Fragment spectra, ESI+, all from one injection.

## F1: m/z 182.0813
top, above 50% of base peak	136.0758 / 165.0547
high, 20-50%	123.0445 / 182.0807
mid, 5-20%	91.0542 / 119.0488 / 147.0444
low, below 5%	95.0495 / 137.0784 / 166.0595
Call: The ion is C9H12NO3+. Likely class: Carboxylic acids and derivatives. tR 0.6 min.
Peak assignments: 91.0542: C7H7+ (loss of C2H5NO3) | 119.0488: C8H7O+ (loss of CH5NO2) | 123.0445: C7H7O2+ (loss of C2H5NO) | 136.0758: C8H10NO+ (loss of CH2O2) | 147.0444: C9H7O2+ (loss of H2O + NH3) | 165.0547: C9H9O3+ (loss of NH3) | 182.0807: precursor

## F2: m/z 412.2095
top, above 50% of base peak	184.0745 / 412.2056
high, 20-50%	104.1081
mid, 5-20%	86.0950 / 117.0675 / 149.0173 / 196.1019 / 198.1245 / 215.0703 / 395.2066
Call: Unknown. tR 3.1 min.

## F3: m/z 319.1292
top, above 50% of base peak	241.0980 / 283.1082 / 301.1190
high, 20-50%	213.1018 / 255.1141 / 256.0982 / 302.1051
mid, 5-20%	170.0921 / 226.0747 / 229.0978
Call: Ion C16H19N2O5+, likely [M+H]+ of C16H18N2O5; structure open. tR 3.5 min.
Peak assignments: 213.1018: C13H13N2O+ (loss of C3H6O4) | 229.0978: C13H13N2O2+ (loss of C3H6O3) | 241.0980: C14H13N2O2+ (loss of C2H6O3) | 283.1082: C16H15N2O3+ (loss of 2 H2O) | 301.1190: C16H17N2O4+ (loss of H2O)
Chance of each structure for C16H18N2O5 [M+H]+: C=CC1=C(C)C(=O)NC1(O)C=C1NC(=O)C(CCC(=O)O)=C1C: 0.19 | C=CC1=C(C)C(=O)NC1=CC1(O)NC(=O)C(CCC(=O)O)=C1C: 0.08 | C=CC1=C(C)C(O)(C=C2NC(=O)C(CCC(=O)O)=C2C)NC1=O: 0.06 | none of these: 0.67

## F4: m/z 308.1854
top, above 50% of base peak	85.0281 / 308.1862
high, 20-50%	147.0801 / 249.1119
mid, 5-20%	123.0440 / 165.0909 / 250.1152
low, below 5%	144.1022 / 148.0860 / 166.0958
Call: The ion is C17H26NO4+. tR 4.2 min.
Peak assignments: 85.0281: C4H5O2+ | 123.0440: C7H7O2+ (loss of C10H19NO2) | 144.1022: C7H14NO2+ (loss of C10H12O2) | 147.0801: C10H11O+ (loss of C7H15NO3) | 165.0909: C10H13O2+ (loss of C7H13NO2) | 249.1119: C14H17O4+ (loss of C3H9N) | 308.1862: precursor

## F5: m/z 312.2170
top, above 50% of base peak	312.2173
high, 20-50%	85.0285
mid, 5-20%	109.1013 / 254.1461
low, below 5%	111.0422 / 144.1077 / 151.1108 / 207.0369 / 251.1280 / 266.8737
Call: The ion is C17H30NO4+. tR 4.6 min.
Peak assignments: 85.0285: C4H5O2+ | 109.1013: C8H13+ | 151.1108: C10H15O+ (loss of C7H15NO3) | 312.2173: precursor

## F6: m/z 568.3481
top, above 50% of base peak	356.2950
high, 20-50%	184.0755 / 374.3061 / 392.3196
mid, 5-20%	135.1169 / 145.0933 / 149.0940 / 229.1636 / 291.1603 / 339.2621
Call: The ion is C30H50NO9+. tR 5.6 min.
Peak assignments: 135.1169: C10H15+ | 356.2950: C24H38NO+ | 374.3061: C24H40NO2+ (loss of C6H10O7)

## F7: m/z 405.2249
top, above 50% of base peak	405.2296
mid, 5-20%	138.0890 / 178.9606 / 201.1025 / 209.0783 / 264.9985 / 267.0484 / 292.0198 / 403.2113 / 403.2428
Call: No annotation. tR 6.1 min.

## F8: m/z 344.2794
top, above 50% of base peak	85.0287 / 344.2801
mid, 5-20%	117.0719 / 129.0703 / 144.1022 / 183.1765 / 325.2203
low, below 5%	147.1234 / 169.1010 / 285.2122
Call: The ion is C19H38NO4+. Likely class: Fatty Acyls. tR 6.5 min.
Peak assignments: 85.0287: C4H5O2+ | 129.0703: C10H9+ | 144.1022: C7H14NO2+ | 169.1010: C13H13+ (loss of C6H25NO4) | 344.2801: precursor

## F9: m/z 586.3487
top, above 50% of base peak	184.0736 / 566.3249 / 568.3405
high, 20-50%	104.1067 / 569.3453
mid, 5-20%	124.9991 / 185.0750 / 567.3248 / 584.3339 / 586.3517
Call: Ion C30H53NO8P+, likely [M+H]+ of C30H52NO8P; structure open. Likely class: Glycerophospholipids. tR 6.5 min.
Peak assignments: 104.1067: C5H14NO+ | 124.9991: C2H6O4P+ | 568.3405: C30H51NO7P+ (loss of H2O) | 586.3517: precursor

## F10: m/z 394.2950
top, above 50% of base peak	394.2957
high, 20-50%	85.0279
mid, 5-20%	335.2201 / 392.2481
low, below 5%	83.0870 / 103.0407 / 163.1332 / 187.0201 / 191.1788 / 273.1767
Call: [M+H]+ of CAR 16:3, C23H39NO4 (rule-based lipid annotation). The chain is known only by its carbons and double bonds. tR 6.9 min.
Peak assignments: 85.0279: C4H5O2+ | 103.0407: C7H5N+• | 163.1332: C8H19O3+ | 191.1788: C14H23+ | 394.2957: precursor

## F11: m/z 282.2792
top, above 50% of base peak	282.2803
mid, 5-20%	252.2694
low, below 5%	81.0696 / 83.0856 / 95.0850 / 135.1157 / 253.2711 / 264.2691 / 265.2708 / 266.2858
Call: The ion is C18H36NO+. Possibly formed in the source. tR 7.2 min.
Peak assignments: 81.0696: C6H9+ | 83.0856: C6H11+ (loss of C12H25NO) | 95.0850: C7H11+ (loss of C11H25NO) | 252.2694: C17H34N+ (loss of CH2O) | 264.2691: C18H34N+ (loss of H2O) | 282.2803: precursor

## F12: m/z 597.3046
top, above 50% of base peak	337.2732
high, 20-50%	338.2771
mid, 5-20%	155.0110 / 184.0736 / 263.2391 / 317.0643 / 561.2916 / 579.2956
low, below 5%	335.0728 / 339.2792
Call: [M+H]+ of LPI 18:2, C27H49O12P. tR 7.5 min.
Peak assignments: 155.0110: C3H8O5P+ | 335.0728: C9H20O11P+ | 337.2732: C21H37O3+

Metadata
Species: Homo sapiens
MS platform: maXis 4G
Preparation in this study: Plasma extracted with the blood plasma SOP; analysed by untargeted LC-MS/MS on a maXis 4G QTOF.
Study design: Blood plasma from a twin cohort with healthy individuals and patients with liver cirrhosis (NAFLD), plus mouse samples from germ-free and specific-pathogen-free animals, profiled by untargeted LC-MS metabolomics. The design supports comparing cirrhosis with healthy plasma.
Clinical group: healthy
Material: blood plasma
Data set: Nobel twin study blood plasma
